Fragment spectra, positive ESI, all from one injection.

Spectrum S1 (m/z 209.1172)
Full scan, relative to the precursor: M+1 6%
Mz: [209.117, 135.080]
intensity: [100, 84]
assignment: ["C12H17O3+ (precursor)", "C9H11O+"]
Ion formula C12H17O3+; adduct and structure open. Estimated probability 0.98. It comes off at 22.2 min. Energy setting: 23.

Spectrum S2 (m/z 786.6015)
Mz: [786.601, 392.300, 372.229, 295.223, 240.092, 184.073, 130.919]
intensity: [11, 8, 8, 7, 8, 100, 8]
assignment: ["C44H85NO8P+ (precursor)", null, "C19H35NO4P+", null, null, "C5H15NO4P+", null]
Lipid: PC 36:2 (C44H84NO8P, [M+H]+). It comes off at 22.3 min. Energy setting: 23.

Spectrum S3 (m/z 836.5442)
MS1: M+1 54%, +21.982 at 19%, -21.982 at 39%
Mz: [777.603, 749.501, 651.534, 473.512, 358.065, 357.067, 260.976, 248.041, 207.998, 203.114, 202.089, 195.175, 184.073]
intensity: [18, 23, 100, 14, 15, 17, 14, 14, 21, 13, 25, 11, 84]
assignment: [null, "C42H72NO8P+•", null, null, null, "C22H14O3P+", null, null, null, null, null, "C13H23O+", null]
phosphatidylserine; PS 40:6; C46H78NO10P; [M+H]+. It comes off at 22.3 min. Energy setting: 23.

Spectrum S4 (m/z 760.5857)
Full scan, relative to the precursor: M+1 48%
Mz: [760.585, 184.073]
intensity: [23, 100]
assignment: ["C42H83NO8P+ (precursor)", "C5H15NO4P+"]
Lipid: PC 34:1 (C42H82NO8P, [M+H]+). It comes off at 22.4 min. Energy setting: 23.

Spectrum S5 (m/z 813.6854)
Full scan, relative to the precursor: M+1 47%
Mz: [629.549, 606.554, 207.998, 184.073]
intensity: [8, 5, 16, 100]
assignment: [null, null, null, "C5H15NO4P+"]
Lipid: SM 42:2;O2 (C47H93N2O6P, [M+H]+). Only the total of carbons and double bonds is known. It comes off at 22.4 min. Energy setting: 23.

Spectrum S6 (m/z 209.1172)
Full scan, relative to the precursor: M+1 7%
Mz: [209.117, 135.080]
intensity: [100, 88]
assignment: ["C12H17O3+ (precursor)", "C9H11O+"]
Ion formula C12H17O3+; adduct and structure open. Estimated probability 0.98. It comes off at 22.4 min. Energy setting: 23.

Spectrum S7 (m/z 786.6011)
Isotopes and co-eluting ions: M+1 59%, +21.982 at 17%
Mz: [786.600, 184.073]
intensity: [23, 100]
assignment: ["C44H85NO8P+ (precursor)", "C5H15NO4P+"]
PC 36:2, C44H84NO8P, [M+H]+; phosphatidylcholine by its class-specific fragments. Only the total of carbons and double bonds is known. It comes off at 22.4 min. Energy setting: 23.

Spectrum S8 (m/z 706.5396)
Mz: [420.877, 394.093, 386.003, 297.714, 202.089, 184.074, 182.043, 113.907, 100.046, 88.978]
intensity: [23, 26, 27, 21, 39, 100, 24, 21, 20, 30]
assignment: [null, null, null, null, null, "C5H15NO4P+", null, null, null, null]
Lipid: PC 30:0 (C38H76NO8P, [M+H]+). Sum composition; the individual chains are not resolved. It comes off at 22.6 min. Energy setting: 23.

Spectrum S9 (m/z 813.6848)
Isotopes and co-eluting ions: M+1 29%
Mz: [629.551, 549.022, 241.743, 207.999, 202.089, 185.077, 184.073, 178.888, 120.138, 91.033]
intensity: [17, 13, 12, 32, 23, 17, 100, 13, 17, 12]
assignment: [null, null, null, null, null, null, "C5H15NO4P+", null, null, null]
sphingomyelin; SM 42:2;O2; C47H93N2O6P; [M+H]+. It comes off at 22.7 min. Energy setting: 23.

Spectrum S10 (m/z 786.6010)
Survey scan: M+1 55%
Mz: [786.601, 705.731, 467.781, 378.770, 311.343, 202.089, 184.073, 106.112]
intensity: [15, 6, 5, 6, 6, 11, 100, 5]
assignment: ["C44H85NO8P+ (precursor)", null, null, null, null, null, "C5H15NO4P+", null]
Lipid: PC 36:2 (C44H84NO8P, [M+H]+). It comes off at 22.7 min. Energy setting: 23.

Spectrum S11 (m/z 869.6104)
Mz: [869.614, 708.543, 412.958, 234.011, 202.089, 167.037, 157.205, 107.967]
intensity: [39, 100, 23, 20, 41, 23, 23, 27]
Unassigned. It comes off at 22.7 min. Energy setting: 23.

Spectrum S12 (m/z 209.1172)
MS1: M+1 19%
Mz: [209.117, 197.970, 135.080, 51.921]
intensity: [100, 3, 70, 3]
assignment: ["C12H17O3+ (precursor)", null, "C9H11O+", null]
Ion formula C12H17O3+; adduct and structure open. Estimated probability 0.98. It comes off at 22.8 min. Energy setting: 23.

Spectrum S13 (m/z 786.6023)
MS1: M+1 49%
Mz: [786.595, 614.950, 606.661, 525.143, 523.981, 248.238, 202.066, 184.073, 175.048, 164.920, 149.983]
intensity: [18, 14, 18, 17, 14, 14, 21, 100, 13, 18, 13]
assignment: ["C44H85NO8P+ (precursor)", null, null, null, null, null, "C15H8N+", "C5H15NO4P+", null, null, null]
Lipid: PC 36:2 (C44H84NO8P, [M+H]+). Only the total of carbons and double bonds is known. It comes off at 22.9 min. Energy setting: 23.

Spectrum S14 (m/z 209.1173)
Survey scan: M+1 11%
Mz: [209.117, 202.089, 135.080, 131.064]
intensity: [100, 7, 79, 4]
assignment: ["C12H17O3+ (precursor)", null, "C9H11O+", null]
Ion formula C12H17O3+; adduct and structure open. Estimated probability 0.98. It comes off at 23.0 min. Energy setting: 23.

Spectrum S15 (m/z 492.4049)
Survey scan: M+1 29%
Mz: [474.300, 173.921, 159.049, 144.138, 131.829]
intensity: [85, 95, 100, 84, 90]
Unassigned. It comes off at 23.0 min. Energy setting: 23.

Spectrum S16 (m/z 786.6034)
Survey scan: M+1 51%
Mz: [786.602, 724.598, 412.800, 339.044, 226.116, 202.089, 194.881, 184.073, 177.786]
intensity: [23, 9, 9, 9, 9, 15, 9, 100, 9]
assignment: ["C44H85NO8P+ (precursor)", null, null, null, null, null, null, "C5H15NO4P+", null]
PC 36:2, C44H84NO8P, [M+H]+; phosphatidylcholine by its class-specific fragments. Only the total of carbons and double bonds is known. It comes off at 23.1 min. Energy setting: 23.

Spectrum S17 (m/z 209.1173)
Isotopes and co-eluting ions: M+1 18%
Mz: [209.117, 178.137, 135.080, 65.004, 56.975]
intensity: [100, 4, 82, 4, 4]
assignment: ["C12H17O3+ (precursor)", null, "C9H11O+", null, null]
Ion formula C12H17O3+; adduct and structure open. Estimated probability 0.94. It comes off at 23.1 min. Energy setting: 23.

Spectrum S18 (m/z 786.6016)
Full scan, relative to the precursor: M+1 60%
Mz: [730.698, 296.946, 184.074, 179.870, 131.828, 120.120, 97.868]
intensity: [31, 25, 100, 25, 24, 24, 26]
assignment: [null, null, "C5H15NO4P+", null, null, null, null]
Level 3: PC 36:2 | C44H84NO8P | [M+H]+. Sum composition; the individual chains are not resolved. It comes off at 23.3 min. Energy setting: 23.

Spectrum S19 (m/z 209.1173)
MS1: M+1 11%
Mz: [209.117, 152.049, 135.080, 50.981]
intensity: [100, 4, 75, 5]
assignment: ["C12H17O3+ (precursor)", null, "C9H11O+", null]
Ion formula C12H17O3+; adduct and structure open. Estimated probability 0.98. It comes off at 23.5 min. Energy setting: 23.

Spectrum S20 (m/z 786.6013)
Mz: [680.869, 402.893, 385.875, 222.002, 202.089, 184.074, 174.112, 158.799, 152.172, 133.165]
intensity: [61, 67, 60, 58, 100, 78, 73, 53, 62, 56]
assignment: [null, null, null, null, null, "C5H15NO4P+", "C8H16NO3+", null, null, null]
[M+H]+ of PC 36:2, C44H84NO8P (rule-based lipid annotation). It comes off at 23.6 min. Energy setting: 23.

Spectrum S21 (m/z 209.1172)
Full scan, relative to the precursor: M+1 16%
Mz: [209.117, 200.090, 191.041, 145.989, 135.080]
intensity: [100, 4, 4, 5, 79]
assignment: ["C12H17O3+ (precursor)", null, null, null, "C9H11O+"]
Ion formula C12H17O3+; adduct and structure open. Estimated probability 0.98. It comes off at 23.7 min. Energy setting: 23.

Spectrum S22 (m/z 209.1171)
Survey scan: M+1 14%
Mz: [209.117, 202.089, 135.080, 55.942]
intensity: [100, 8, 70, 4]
assignment: ["C12H17O3+ (precursor)", null, "C9H11O+", null]
Ion formula C12H17O3+; adduct and structure open. Estimated probability 0.98. It comes off at 23.8 min. Energy setting: 23.

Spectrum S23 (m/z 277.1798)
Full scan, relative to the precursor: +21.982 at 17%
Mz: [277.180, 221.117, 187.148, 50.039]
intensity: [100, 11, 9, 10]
assignment: ["C17H25O3+ (precursor)", "C13H17O3+", "C14H19+", null]
Ion formula C17H25O3+; adduct and structure open. Estimated probability 0.96. It comes off at 23.8 min. Energy setting: 23.

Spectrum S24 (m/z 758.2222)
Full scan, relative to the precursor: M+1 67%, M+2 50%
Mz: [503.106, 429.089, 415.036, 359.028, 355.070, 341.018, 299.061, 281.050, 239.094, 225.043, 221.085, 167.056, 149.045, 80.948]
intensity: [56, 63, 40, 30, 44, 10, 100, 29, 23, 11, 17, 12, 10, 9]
Not annotated. It comes off at 23.9 min. Energy setting: 23.

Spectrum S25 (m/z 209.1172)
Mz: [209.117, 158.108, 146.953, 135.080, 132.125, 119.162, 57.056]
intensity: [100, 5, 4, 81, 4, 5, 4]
assignment: ["C12H17O3+ (precursor)", null, null, "C9H11O+", null, null, null]
Ion formula C12H17O3+; adduct and structure open. Estimated probability 0.96. It comes off at 24.0 min. Energy setting: 23.

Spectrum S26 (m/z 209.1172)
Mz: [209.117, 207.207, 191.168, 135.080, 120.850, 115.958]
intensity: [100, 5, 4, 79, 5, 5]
assignment: ["C12H17O3+ (precursor)", null, null, "C9H11O+", null, null]
Ion formula C12H17O3+; adduct and structure open. Estimated probability 0.98. It comes off at 24.2 min. Energy setting: 23.

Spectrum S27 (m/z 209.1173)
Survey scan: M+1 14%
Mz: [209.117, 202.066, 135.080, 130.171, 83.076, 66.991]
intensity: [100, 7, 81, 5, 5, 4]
assignment: ["C12H17O3+ (precursor)", null, "C9H11O+", null, null, null]
Ion formula C12H17O3+; adduct and structure open. Estimated probability 0.94. It comes off at 24.4 min. Energy setting: 23.

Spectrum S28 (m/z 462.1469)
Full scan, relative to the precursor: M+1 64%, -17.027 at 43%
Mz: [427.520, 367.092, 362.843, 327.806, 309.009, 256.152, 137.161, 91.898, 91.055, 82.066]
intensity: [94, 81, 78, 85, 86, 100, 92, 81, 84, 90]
Unknown. It comes off at 24.6 min. Energy setting: 23.

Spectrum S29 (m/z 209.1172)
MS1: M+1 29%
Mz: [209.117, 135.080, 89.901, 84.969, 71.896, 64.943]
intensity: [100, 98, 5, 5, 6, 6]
assignment: ["C12H17O3+ (precursor)", "C9H11O+", null, null, null, null]
Ion formula C12H17O3+; adduct and structure open. Estimated probability 0.98. It comes off at 25.1 min. Energy setting: 23.

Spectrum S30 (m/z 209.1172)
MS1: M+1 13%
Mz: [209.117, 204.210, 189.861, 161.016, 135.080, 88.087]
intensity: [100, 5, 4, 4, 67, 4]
assignment: ["C12H17O3+ (precursor)", null, null, null, "C9H11O+", null]
Ion formula C12H17O3+; adduct and structure open. Estimated probability 0.98. It comes off at 25.8 min. Energy setting: 23.

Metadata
Organism or sample type: Homo sapiens
MS platform: Thermo Orbitrap Exploris 240
Strain: HFF-hTERT fibroblasts
Time: 24 hours post infection
Material: cultured fibroblast cells
Treatment: mock infection
This injection: sample source: Primary human fibroblast cells (HFF); infection status: Uninfected
Dataset: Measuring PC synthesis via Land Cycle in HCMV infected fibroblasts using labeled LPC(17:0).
